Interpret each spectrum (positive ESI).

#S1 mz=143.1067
97.104 / 0.138
97.971 / 0.050
107.085 / 0.169 [C8H11+ (loss of 2 H2O)]
113.970 / 0.031
125.095 / 0.349 [C8H13O+ (loss of H2O)]
143.106 / 1.000 [C8H15O2+ (precursor)]
Annotation?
Likely formula C8H14O2 ([M+H]+, ion C8H15O2+). Confidence 0.96. Retention time: 1.5 min.
Possible structures for C8H14O2 [M+H]+ (probability): gamma-Octanolactone, CCCCC1CCC(=O)O1 0.11; CCCC1CCCC(=O)O1 0.10; other 0.79

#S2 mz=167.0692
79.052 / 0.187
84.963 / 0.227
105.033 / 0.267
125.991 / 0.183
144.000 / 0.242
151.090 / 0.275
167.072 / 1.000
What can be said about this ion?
Unknown. Retention time: 1.5 min.

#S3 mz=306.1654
102.055 / 0.193 [C4H8NO2+]
129.066 / 0.059 [C5H9N2O2+]
130.062 / 0.083 [C4H8N3O2+]
132.102 / 0.127 [C6H14NO2+]
147.076 / 0.241 [C5H11N2O3+]
148.078 / 0.093
149.152 / 0.042
157.061 / 0.093 [C6H9N2O3+]
173.966 / 0.031
175.071 / 1.000 [C6H11N2O4+]
190.022 / 0.155
219.130 / 0.410
220.142 / 0.079
236.960 / 0.068
240.023 / 0.079
264.026 / 0.065
265.218 / 0.090
270.139 / 0.133
277.052 / 0.088
288.059 / 0.079
288.151 / 0.130
306.166 / 0.351 [C12H24N3O6+ (precursor)]
Identity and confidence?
Likely formula C12H23N3O6 ([M+H]+, ion C12H24N3O6+). Confidence 0.95. Retention time: 0.8 min.
Possible structures for C12H23N3O6 [M+H]+ (probability): Ser-Ser-Leu, CC(C)CC(NC(=O)C(CO)NC(=O)C(N)CO)C(=O)O 0.30; Ser-Ser-Ile, CCC(C)C(NC(=O)C(CO)NC(=O)C(N)CO)C(=O)O 0.11; other 0.59

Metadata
Organism: Homo sapiens
Mass spectrometer: maXis
Preparation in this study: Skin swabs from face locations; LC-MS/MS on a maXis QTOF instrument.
Treatment: Colgate facial cleanser
Time: day 1, 8 hours after first use
Material: facial skin swab
Data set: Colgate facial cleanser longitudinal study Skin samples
Tags: Facial cleanser, skin, temporal
